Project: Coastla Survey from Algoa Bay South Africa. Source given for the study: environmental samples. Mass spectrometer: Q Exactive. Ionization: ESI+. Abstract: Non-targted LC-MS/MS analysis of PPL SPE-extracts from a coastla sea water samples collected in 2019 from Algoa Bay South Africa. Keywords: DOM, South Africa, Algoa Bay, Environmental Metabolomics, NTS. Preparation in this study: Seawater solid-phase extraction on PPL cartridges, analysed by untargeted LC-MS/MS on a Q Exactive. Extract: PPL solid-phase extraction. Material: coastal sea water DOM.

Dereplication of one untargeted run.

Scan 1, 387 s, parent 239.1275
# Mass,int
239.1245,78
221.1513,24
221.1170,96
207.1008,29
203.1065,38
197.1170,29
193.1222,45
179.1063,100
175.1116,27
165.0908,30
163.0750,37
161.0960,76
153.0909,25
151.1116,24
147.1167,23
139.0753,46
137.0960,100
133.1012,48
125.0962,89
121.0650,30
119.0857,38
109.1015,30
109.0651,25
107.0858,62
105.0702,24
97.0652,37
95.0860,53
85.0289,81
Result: Unknown.

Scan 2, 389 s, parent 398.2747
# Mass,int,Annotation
381.2476,3,
381.1526,1,
363.1796,2,
363.1421,1,
345.1690,1,
317.1741,1,
189.1120,4,
175.1329,3,
163.1116,1,
161.0808,2,
145.0858,3,
143.1066,1,
141.0909,20,C8H13O2+
131.0703,100,C6H11O3+
117.0911,7,C6H13O2+
117.0548,29,C5H9O3+
115.0756,2,
113.0599,1,
103.0757,16,C5H11O2+
103.0394,1,
101.0601,1,
97.0652,1,
85.0653,1,
Result: C18H40NO8+; most likely C18H36O8 as [M+NH4]+. No structure assigned.

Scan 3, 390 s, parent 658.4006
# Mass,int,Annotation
658.4011,100,C30H60NO14+ precursor
640.3906,3,
568.3700,2,
496.3112,2,
478.3032,1,
452.2857,1,
408.2223,5,C18H34NO9+
390.2129,3,
364.1966,3,
350.1812,2,
332.1689,2,
306.1546,4,C13H24NO7+
248.1128,3,
220.1182,1,
204.1230,5,C9H18NO4+
202.1074,1,
190.1073,2,
186.1124,5,C9H16NO3+
172.0967,3,
160.0968,89,C7H14NO3+
146.0811,8,C6H12NO3+
145.0859,2,
117.0549,23,C5H9O3+
112.0760,1,
100.0761,2,
88.0762,1,
87.0445,3,
86.0606,3,
Result: C30H60NO14+; most likely C30H59NO14 as [M+H]+. No structure assigned.

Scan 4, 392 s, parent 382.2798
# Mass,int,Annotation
365.1969,2,
365.1582,4,
347.1853,4,
347.1476,5,
333.1325,1,
329.1741,2,
329.1372,2,
319.1531,3,
301.1793,2,
301.1425,2,
287.1274,2,
233.1745,2,
231.1590,2,
191.1276,2,
175.1329,6,C9H19O3+
175.0979,1,
173.1172,4,C9H17O3+
145.0859,4,C7H13O3+
131.0704,19,C6H11O3+
117.0912,18,C6H13O2+
117.0548,23,C5H9O3+
115.0756,100,C6H11O2+
101.0601,3,
99.0809,2,
97.0652,25,C6H9O+
87.0810,3,
87.0446,2,
75.0447,2,
Result: C18H40NO7+; most likely C18H36O7 as [M+NH4]+. No structure assigned.

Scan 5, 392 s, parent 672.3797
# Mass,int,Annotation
672.3799,86,C30H58NO15+ precursor
654.3714,2,
600.3588,6,C27H54NO13+ (C3H4O2 lost)
582.3492,2,
466.2642,3,
452.2499,2,
438.2687,2,
408.2227,6,C18H34NO9+
390.2118,2,
380.2269,1,
364.1964,3,
350.1807,2,
306.1546,3,
204.1229,7,C9H18NO4+
202.1073,1,
190.1072,2,
186.1124,5,C9H16NO3+
172.0967,3,
160.0968,100,C7H14NO3+
146.0812,8,C6H12NO3+
145.0857,2,
131.0704,2,
117.0549,24,C5H9O3+
112.0762,1,
100.0761,2,
87.0446,2,
86.0606,3,
82.0658,1,
Result: Best ion formula, uncertain: C30H58NO15+.

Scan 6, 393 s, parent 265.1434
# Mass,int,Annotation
265.1436,92,C15H21O4+ precursor
247.1325,81,C15H19O3+ (H2O lost)
233.1163,59,C14H17O3+ (CH4O lost)
229.1221,39,C15H17O2+ (2 H2O lost)
219.1375,44,C14H19O2+ (CH2O2 lost)
205.1220,100,C13H17O2+ (C2H4O2 lost)
205.0857,35,C12H13O3+ (C3H8O lost)
201.1273,37,C14H17O+ (CH2O2 + H2O lost)
191.1061,25,C12H15O2+ (C3H6O2 lost)
191.0697,24,C11H11O3+ (C4H10O lost)
187.1116,63,C13H15O+ (C2H6O3 lost)
177.1272,20,C12H17O+ (C3H4O3 lost)
177.0909,20,C11H13O2+ (C4H8O2 lost)
173.1324,25,C13H17+ (C2H4O4 lost)
173.0961,27,C12H13O+ (C3H8O3 lost)
163.1115,23,C11H15O+
163.0752,30,C10H11O2+
161.0961,21,C11H13O+
159.1167,43,C12H15+
159.0805,23,C11H11O+
149.0962,20,C10H13O+
145.1012,37,C11H13+
135.0805,24,C9H11O+
133.1011,19,C10H13+
131.0856,24,C10H11+
119.0857,23,C9H11+
107.0858,24,C8H11+
105.0701,22,C8H9+
Result: The ion is C15H21O4+.

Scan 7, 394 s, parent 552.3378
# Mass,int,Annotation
552.3440,4,C26H50NO11+ precursor
534.3273,100,C26H48NO10+ (H2O lost)
420.2594,1,
286.1646,3,
244.1179,5,C11H18NO5+
228.1230,13,C11H18NO4+
226.1073,4,
216.1229,2,
202.1073,19,C9H16NO4+
200.0917,5,C9H14NO4+
198.1124,1,
186.1125,3,
184.0968,1,
172.0968,2,
160.0967,2,
146.0812,2,
138.0913,3,
136.0758,1,
126.0915,1,
124.0758,2,
117.0548,20,C5H9O3+
115.0756,4,C6H11O2+
112.0760,3,
97.0652,4,
96.0812,2,
94.0656,5,C6H8N+
86.0606,1,
82.0657,2,
Result: C26H50NO11+; most likely C26H49NO11 as [M+H]+. No structure assigned.

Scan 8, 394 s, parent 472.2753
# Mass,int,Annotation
472.2779,4,C20H42NO11+ precursor
205.1429,1,
191.1284,1,
189.1127,1,
175.1324,1,
175.0966,7,C8H15O4+
161.0809,7,C7H13O4+
147.1015,4,C7H15O3+
145.0859,13,C7H13O3+
133.0859,6,C6H13O3+
131.0703,88,C6H11O3+
117.0911,4,C6H13O2+
117.0548,100,C5H9O3+
115.0756,2,
103.0757,5,C5H11O2+
101.0601,2,
89.0602,13,C4H9O2+
87.0446,6,C4H7O2+
Result: C20H42NO11+; most likely C20H38O11 as [M+NH4]+. No structure assigned. Likely class: Carboxylic acids and derivatives.
Structure candidates for C20H38O11 [M+NH4]+, most likely first: CCOC(=O)CCOCCOCCOCCOCCOCCOCCOCC(=O)OC (0.17); COC(=O)CCOCCOCCOCCOCCOCCOCCOCCC(=O)OC (0.16); CCOC(=O)COCCOCCOCCOCCOCCOCCOCC(=O)OCC (0.09); other (0.58)

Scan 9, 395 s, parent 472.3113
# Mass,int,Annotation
437.1781,1,
191.1275,1,
189.1119,1,
175.1326,1,
175.0966,6,C8H15O4+
161.0809,8,C7H13O4+
147.1015,4,C7H15O3+
145.0859,13,C7H13O3+
133.0859,6,C6H13O3+
131.0703,84,C6H11O3+
129.0911,1,
117.0913,3,
117.0548,100,C5H9O3+
115.0757,2,
103.0757,4,C5H11O2+
101.0601,2,
89.0602,14,C4H9O2+
87.0446,6,C4H7O2+
Result: C21H46NO10+; most likely C21H42O10 as [M+NH4]+. No structure assigned.
Structure candidates for C21H42O10 [M+NH4]+, most likely first: COC(=O)CCOCCOCCOCCOCCOCCOCCOCCOC(C)C (0.25); CCOCCOCCOCCOCCOCCOCCOCCOCCC(=O)OCC (0.12); CCCOCCOCCOCCOCCOCCOCCOCCOCCC(=O)OC (0.03); other (0.60)

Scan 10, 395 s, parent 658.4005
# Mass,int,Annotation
658.4006,100,C30H60NO14+ precursor
640.3895,2,
568.3694,1,
524.3055,2,
466.2640,3,
438.2694,3,
420.2588,1,
408.2224,2,
394.2436,1,
380.2277,4,
362.2175,2,
336.2011,3,
220.1181,1,
204.1230,6,C9H18NO4+
202.1073,1,
190.1074,2,
186.1124,6,C9H16NO3+
172.0968,4,
160.0968,96,C7H14NO3+
146.0811,8,C6H12NO3+
145.0859,3,
117.0548,23,C5H9O3+
112.0759,1,
100.0761,2,
87.0446,4,C4H7O2+
86.0606,4,
Result: C30H60NO14+; most likely C30H59NO14 as [M+H]+. No structure assigned.

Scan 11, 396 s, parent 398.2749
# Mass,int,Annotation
381.2477,2,
381.1517,2,
363.1796,3,
363.1417,3,
345.1689,3,
335.1474,2,
317.1741,2,
303.1583,2,
189.1120,4,
189.0762,2,
175.1328,2,
175.0964,4,
163.1116,3,
161.0808,4,
151.0753,2,
145.0859,18,C7H13O3+
143.0701,2,
141.0909,16,C8H13O2+
131.0703,100,C6H11O3+
117.0912,6,C6H13O2+
117.0548,88,C5H9O3+
115.0756,3,
103.0757,11,C5H11O2+
103.0394,5,C4H7O3+
101.0601,4,C5H9O2+
95.0859,2,
89.0602,2,
87.0446,3,
Result: C18H40NO8+; most likely C18H36O8 as [M+NH4]+. No structure assigned.

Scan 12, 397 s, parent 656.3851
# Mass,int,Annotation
656.3856,100,C30H58NO14+ precursor
638.3768,6,
566.3536,2,
494.2978,2,
446.2375,2,
418.2442,3,
408.2234,4,C18H34NO9+
388.1970,2,
364.1959,2,
360.2013,3,
350.1810,4,C15H28NO8+
332.1700,3,
330.1543,3,
306.1544,7,C13H24NO7+
292.1392,2,
248.1128,9,C10H18NO6+
204.1227,5,C9H18NO4+
202.1075,2,
186.1124,5,C9H16NO3+
172.0966,4,C8H14NO3+
160.0968,93,C7H14NO3+
146.0811,7,C6H12NO3+
117.0549,27,C5H9O3+
115.0757,9,C6H11O2+
112.0759,2,
97.0652,11,C6H9O+
87.0445,3,
86.0605,3,
Result: Level 4: C30H58NO14+.

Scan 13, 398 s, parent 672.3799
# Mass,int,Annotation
672.3801,81,C30H58NO15+ precursor
654.3679,1,
600.3586,5,C27H54NO13+ (C3H4O2 lost)
582.3498,2,
466.2646,3,
452.2490,2,
434.2382,1,
408.2224,4,C18H34NO9+
394.2055,2,
380.2276,2,
364.1961,1,
350.1808,3,
306.1547,2,
204.1230,6,C9H18NO4+
202.1074,1,
190.1073,2,
186.1126,5,C9H16NO3+
172.0968,3,
160.0968,100,C7H14NO3+
146.0811,9,C6H12NO3+
145.0859,3,
131.0703,2,
117.0548,25,C5H9O3+
100.0760,2,
87.0446,3,
86.0606,3,
Result: Best ion formula, uncertain: C30H58NO15+.

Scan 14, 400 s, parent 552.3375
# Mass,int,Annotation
552.3345,14,C26H50NO11+ precursor
534.3275,100,C26H48NO10+ (H2O lost)
286.1651,3,
244.1180,5,C11H18NO5+
228.1230,12,C11H18NO4+
226.1075,3,
216.1230,2,
202.1073,17,C9H16NO4+
200.0917,5,C9H14NO4+
186.1124,3,
184.0969,2,
172.0967,2,
160.0970,2,
146.0810,2,
138.0914,4,
136.0758,2,
124.0759,2,
117.0549,19,C5H9O3+
115.0756,4,
112.0760,2,
97.0652,3,
96.0813,2,
95.0496,2,
94.0656,4,C6H8N+
87.0446,2,
86.0606,2,
84.0814,10,C5H10N+
82.0657,3,
Result: C26H50NO11+; most likely C26H49NO11 as [M+H]+. No structure assigned.

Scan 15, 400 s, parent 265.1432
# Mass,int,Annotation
265.1449,87,C15H21O4+ precursor
247.1326,78,C15H19O3+ (H2O lost)
233.1167,61,C14H17O3+ (CH4O lost)
229.1221,34,C15H17O2+ (2 H2O lost)
219.1377,53,C14H19O2+ (CH2O2 lost)
205.1220,100,C13H17O2+ (C2H4O2 lost)
205.0857,34,C12H13O3+ (C3H8O lost)
201.1273,37,C14H17O+ (CH2O2 + H2O lost)
191.1042,26,
187.1116,54,C13H15O+ (C2H6O3 lost)
187.0754,24,C12H11O2+ (C3H10O2 lost)
177.1271,23,C12H17O+ (C3H4O3 lost)
177.0908,21,C11H13O2+ (C4H8O2 lost)
173.1326,21,C13H17+ (C2H4O4 lost)
173.0961,25,C12H13O+ (C3H8O3 lost)
163.1116,29,C11H15O+
163.0752,20,C10H11O2+
161.0961,22,C11H13O+
159.1168,44,C12H15+
159.0805,23,C11H11O+
149.0961,20,C10H13O+
145.1012,38,C11H13+
135.0805,20,C9H11O+
133.1012,20,C10H13+
131.0856,21,C10H11+
121.1013,23,C9H13+
119.0857,20,C9H11+
107.0858,24,C8H11+
Result: The ion is C15H21O4+.

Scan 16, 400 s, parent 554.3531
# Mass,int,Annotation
554.3533,100,C26H52NO11+ precursor
536.3423,9,C26H50NO10+ (H2O lost)
522.2907,1,
496.3107,1,
478.3018,1,
322.1867,1,
304.1754,1,
264.1440,1,
260.1490,1,
248.1492,1,
246.1333,1,
228.1229,2,
220.1178,3,C9H18NO5+
204.1230,4,C9H18NO4+
202.1072,3,C9H16NO4+
190.1071,2,
188.1279,1,
186.1124,6,C9H16NO3+
174.1125,1,
172.0967,4,C8H14NO3+
160.0967,71,C7H14NO3+
146.0811,7,C6H12NO3+
130.0864,1,
117.0548,19,C5H9O3+
112.0759,1,
100.0760,1,
86.0605,3,C4H8NO+
82.0656,1,
Result: C26H52NO11+; most likely C26H51NO11 as [M+H]+. No structure assigned.

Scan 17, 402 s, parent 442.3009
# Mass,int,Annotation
407.1649,6,
393.1515,3,
389.2003,3,
389.1525,2,
375.1400,3,
361.1636,3,
347.1478,2,
251.1478,2,
233.1742,3,
175.1328,10,C9H19O3+
175.0965,8,C8H15O4+
161.0808,5,C7H13O4+
145.0859,56,C7H13O3+
141.0910,26,C8H13O2+
131.0704,63,C6H11O3+
129.0910,2,
117.0912,27,C6H13O2+
117.0549,100,C5H9O3+
115.0756,15,C6H11O2+
113.0600,4,
109.0651,3,
103.0758,3,
103.0394,12,C4H7O3+
101.0601,10,C5H9O2+
97.0652,5,C6H9O+
89.0602,4,C4H9O2+
87.0446,7,C4H7O2+
83.0498,2,
Result: Best ion formula, uncertain: C20H44NO9+.

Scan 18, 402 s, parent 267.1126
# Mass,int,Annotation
267.1125,100,C16H15N2O2+ precursor
249.1474,3,
249.1020,35,C16H13N2O+ (H2O lost)
235.1315,1,
234.0786,2,
231.1378,2,
221.1532,2,
217.1219,2,
207.1373,2,
207.1014,2,
203.1429,2,
189.1272,3,
189.0906,2,C12H13O2+ (C4H2N2 lost)
175.1117,2,
167.0850,1,C13H11+
165.0910,1,
161.1323,2,
161.0958,2,
148.0756,1,
147.1167,2,
147.0803,2,C10H11O+
146.0599,28,C9H8NO+
133.1011,2,
123.0805,1,
121.1013,1,
119.0856,2,C9H11+
105.0702,1,
91.0546,1,
Result: C16H15N2O2+; most likely C16H14N2O2 as [M+H]+. No structure assigned.

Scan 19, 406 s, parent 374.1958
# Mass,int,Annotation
374.1953,100,C21H28NO5+ precursor
339.1791,3,
339.1415,2,
321.1687,3,
314.1751,5,C19H24NO3+ (C2H4O2 lost)
307.1534,3,
289.1422,2,
267.1378,31,C18H19O2+
261.1480,2,
247.1328,2,
240.1230,5,C12H18NO4+
173.0961,2,
165.0908,2,
147.0804,2,
146.0811,27,C6H12NO3+
135.0804,80,C9H11O+
133.0649,4,C9H9O+
128.0707,15,C6H10NO2+
123.0805,2,
119.0856,2,
109.0651,2,
107.0858,2,
107.0494,11,C7H7O+
105.0702,2,
102.0553,26,C4H8NO2+
95.0860,2,
95.0496,2,
86.0606,13,C4H8NO+
Result: C21H28NO5+; most likely C21H27NO5 as [M+H]+. No structure assigned.

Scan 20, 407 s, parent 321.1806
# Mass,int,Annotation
321.1780,18,C17H25N2O4+ precursor
304.1540,13,C17H22NO4+ (NH3 lost)
303.1606,5,
289.1543,100,C16H21N2O3+ (CH4O lost)
275.1642,3,
272.1278,42,C16H18NO3+ (CH7NO lost)
244.1333,15,C15H18NO2+ (C2H7NO2 lost)
244.0967,4,
243.1374,3,
230.1173,13,C14H16NO2+ (C3H9NO2 lost)
216.1376,4,
216.1020,4,
202.1224,5,C13H16NO+
202.0857,3,
201.1271,3,
164.0704,24,C9H10NO2+
160.0755,4,
152.0705,11,C8H10NO2+
150.0549,65,C8H8NO2+
140.1069,20,C8H14NO+
138.0913,41,C8H12NO+
136.0757,6,C8H10NO+
124.0758,4,
122.0602,37,C7H8NO+
108.0447,14,C6H6NO+
97.0652,17,C6H9O+
95.0860,5,C7H11+
94.0656,3,
Result: C17H25N2O4+; most likely C17H24N2O4 as [M+H]+. No structure assigned.

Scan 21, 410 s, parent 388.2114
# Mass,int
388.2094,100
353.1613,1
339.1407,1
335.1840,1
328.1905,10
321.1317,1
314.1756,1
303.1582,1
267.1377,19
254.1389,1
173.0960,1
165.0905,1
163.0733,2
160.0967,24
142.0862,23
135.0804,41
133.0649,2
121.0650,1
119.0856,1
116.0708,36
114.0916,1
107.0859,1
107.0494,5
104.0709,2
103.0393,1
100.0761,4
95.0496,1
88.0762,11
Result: No annotation.

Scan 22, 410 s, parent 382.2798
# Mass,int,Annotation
365.2538,52,C18H37O7+ (NH3 lost)
365.1981,11,
365.1593,24,
347.1859,24,
347.1486,21,
329.1750,17,
319.1542,15,
301.1802,13,
287.1640,9,
287.1281,10,
249.1693,9,C12H25O5+
191.1280,10,C9H19O4+
175.1330,18,C9H19O3+
173.1173,17,C9H17O3+
157.1222,16,C9H17O2+
145.0859,37,C7H13O3+
143.1066,10,C8H15O2+
133.0860,29,C6H13O3+
117.0912,72,C6H13O2+
117.0548,23,C5H9O3+
115.0756,100,C6H11O2+
113.0600,15,C6H9O2+
99.0808,41,C6H11O+
97.0652,32,C6H9O+
87.0446,13,C4H7O2+
85.0653,20,C5H9O+
81.0704,17,C6H9+
75.0447,23,C3H7O2+
Result: C18H40NO7+; most likely C18H36O7 as [M+NH4]+. No structure assigned.
